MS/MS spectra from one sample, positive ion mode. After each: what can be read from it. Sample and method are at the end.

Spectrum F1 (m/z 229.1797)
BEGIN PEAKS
175.1482 | 999 "C13H19+ loss of 3 H2O",
193.1587 | 771 "C13H21O+ loss of 2 H2O",
95.0855 | 582 "C7H11+ loss of C6H14O3",
99.0805 | 523 "C6H11O+ loss of C7H14O2",
85.0649 | 519 "C5H9O+ loss of C8H16O2",
97.1012 | 399 "C7H13+ loss of C6H12O3",
109.1012 | 388 "C8H13+ loss of C5H12O3",
83.0856 | 375 "C6H11+ loss of C7H14O3",
151.1482 | 372 "C11H19+ loss of C2H6O3",
81.0700 | 340 "C6H9+ loss of C7H16O3",
119.0856 | 303 "C9H11+ loss of C4H14O3",
211.1695 | 301 "C13H23O2+ loss of H2O",
133.1011 | 281 "C10H13+ loss of C3H12O3",
137.0959 | 236,
135.1169 | 233 "C10H15+ loss of C3H10O3",
149.1329 | 191 "C11H17+ loss of C2H8O3",
147.1167 | 185 "C11H15+ loss of C2H10O3",
123.0803 | 181 "C8H11O+ loss of C5H14O2"
END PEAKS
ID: The ion is C13H25O3+. tR 206 s.

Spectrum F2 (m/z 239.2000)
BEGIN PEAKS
95.0855 | 999 "C7H11+ loss of C8H16O2",
81.0700 | 739 "C6H9+ loss of C9H18O2",
203.1796 | 546 "C15H23+ loss of 2 H2O",
121.1011 | 504 "C9H13+ loss of C6H14O2",
239.2004 | 460 "C15H27O2+ precursor",
109.1012 | 431 "C8H13+ loss of C7H14O2",
107.0854 | 351 "C8H11+ loss of C7H16O2",
147.1168 | 326,
221.1535 | 295,
93.0699 | 283 "C7H9+ loss of C8H18O2",
221.1894 | 269 "C15H25O+ loss of H2O",
133.1011 | 264,
123.1167 | 262 "C9H15+ loss of C6H12O2",
119.0854 | 240 "C9H11+ loss of C6H16O2",
175.1484 | 234 "C13H19+ loss of C2H8O2",
85.0648 | 192 "C5H9O+ loss of C10H18O",
161.1326 | 183 "C12H17+ loss of C3H10O2",
83.0856 | 178 "C6H11+ loss of C9H16O2"
END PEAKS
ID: The ion is C15H27O2+. tR 237 s.

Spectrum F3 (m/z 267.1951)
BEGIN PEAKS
249.1849 | 999 "C16H25O2+ loss of H2O",
267.1953 | 622 "C16H27O3+ precursor",
95.0855 | 267 "C7H11+ loss of C9H16O3",
81.0701 | 218 "C6H9+ loss of C10H18O3",
123.0804 | 200 "C8H11O+ loss of C8H16O2",
109.1012 | 190 "C8H13+ loss of C8H14O3",
133.1012 | 135 "C10H13+ loss of C6H14O3",
107.0855 | 131 "C8H11+ loss of C8H16O3",
121.1011 | 127 "C9H13+ loss of C7H14O3",
93.0700 | 104 "C7H9+ loss of C9H18O3",
123.1168 | 100 "C9H15+ loss of C7H12O3",
135.1168 | 98 "C10H15+ loss of C6H12O3",
119.0856 | 94 "C9H11+ loss of C7H16O3",
221.1901 | 91 "C15H25O+ loss of CH2O2",
147.1169 | 90 "C11H15+ loss of C5H12O3",
203.1798 | 81 "C15H23+ loss of CH2O2 + H2O",
99.0803 | 77 "C6H11O+ loss of C10H16O2",
97.0649 | 76 "C6H9O+ loss of C10H18O2"
END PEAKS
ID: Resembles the [M+H]+ spectrum of FA 18:2;O (m/z 297.2424); the precursor differs by -C2H6. Ion C16H27O3+, neutral C16H26O3. The link is tentative. tR 250 s.

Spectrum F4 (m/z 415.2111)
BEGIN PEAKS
119.0856 | 999 "C9H11+",
135.0805 | 442 "C9H11O+",
107.0856 | 170 "C8H11+",
133.0649 | 123 "C9H9O+",
97.0285 | 121 "C5H5O2+",
199.1117 | 120 "C14H15O+",
357.1671 | 105,
173.0964 | 103 "C12H13O+",
145.1013 | 100 "C11H13+",
185.0962 | 96 "C13H13O+",
157.1013 | 94 "C12H13+",
161.0962 | 88 "C11H13O+",
149.0963 | 80 "C10H13O+",
85.0285 | 73 "C4H5O2+",
227.1069 | 65 "C15H15O2+ loss of C9H16O4",
171.1169 | 64 "C13H15+",
159.0807 | 53 "C11H11O+",
131.0852 | 51 "C10H11+"
END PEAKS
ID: C24H31O6+; most likely C24H30O6 as [M+H]+. No structure assigned. tR 252 s.
Possible structures for C24H30O6 [M+H]+ (probability): Cc1ccc(C2OC(C(O)CO)C3(O)C(O2)C(O)C3c2ccc(C)c(C)c2)cc1C, p=21%; Dimethyldibenzylidene sorbitol, Cc1ccc(C2OC3COC(c4ccc(C)c(C)c4)OC3C(C(O)CO)O2)cc1C, p=19%; Cc1cc(C)cc(C2OC3COC(c4cc(C)cc(C)c4)OC3C(C(O)CO)O2)c1, p=6%; CCc1ccc(C2OC3COC(c4ccc(CC)cc4)OC3C(C(O)CO)O2)cc1, p=3%; Cc1ccc(C2OCC(C(O)C(O)C3COC(c4ccc(C)c(C)c4)O3)O2)cc1C, p=3%; other, p=48%

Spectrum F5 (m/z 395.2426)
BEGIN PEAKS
259.1691 | 999 "C17H23O2+ loss of C5H12O4",
163.1118 | 261 "C11H15O+",
203.1066 | 137 "C13H15O2+ loss of C9H20O4",
173.0809 | 89 "C8H13O4+",
83.0493 | 83 "C5H7O+",
149.0599 | 42 "C9H9O2+"
END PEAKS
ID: C22H35O6+; most likely C22H34O6 as [M+H]+. No structure assigned. tR 260 s.
Possible structures for C22H34O6 [M+H]+ (probability): CC(C)(C)c1cc(C=CC(=O)OCC(CO)(CO)CO)cc(C(C)(C)C)c1O (in silico), p=21%; other, p=79%

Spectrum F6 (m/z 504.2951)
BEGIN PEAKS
143.0703 | 999 "C7H11O3+",
209.1173 | 561 "C12H17O3+",
129.0910 | 503 "C7H13O2+",
135.0803 | 363 "C9H11O+",
113.0596 | 297 "C6H9O2+",
277.1427 | 234 "C16H21O4+",
163.1120 | 116 "C11H15O+",
173.0962 | 107 "C12H13O+",
251.1639 | 87 "C15H23O3+",
119.0856 | 60 "C9H11+",
191.1066 | 48 "C12H15O2+",
87.0441 | 38,
375.1719 | 38,
340.3216 | 36,
161.1325 | 34
END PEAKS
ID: C28H42NO7+; most likely C28H38O7 as [M+NH4]+. No structure assigned. Likely class: Benzene and substituted derivatives. tR 305 s.
Possible structures for C28H38O7 [M+NH4]+ (probability): C=C(C)C(=O)OCC(O)COc1ccc(C(C)(C)c2ccc(OCC(O)COC(C)C)cc2)cc1 (in silico), p=20%; other, p=80%

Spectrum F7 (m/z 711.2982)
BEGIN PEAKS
173.0787 | 999 "C6H14NaO4+",
667.3090 | 783 "C35H48NaO11+ loss of CO2",
711.2986 | 764 "C36H48NaO13+ precursor",
143.0703 | 545 "C7H11O3+",
173.0960 | 202 "C12H13O+",
171.0629 | 115 "C6H12NaO4+"
END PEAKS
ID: C36H48NaO13+; most likely C36H48O13 as [M+Na]+. No structure assigned. Likely class: Benzene and substituted derivatives. tR 307 s.

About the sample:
Organism or sample type: Homo sapiens
MS platform: Q Exactive
Preparation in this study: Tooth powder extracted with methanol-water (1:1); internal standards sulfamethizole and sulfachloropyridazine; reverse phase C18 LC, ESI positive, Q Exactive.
Extract: methanol-water (1:1)
Clinical group: no disease reported
Method: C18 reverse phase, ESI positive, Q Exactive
Material: tooth powder
Data set: phase2 1000 teeth
Keywords: Teeth, Stains
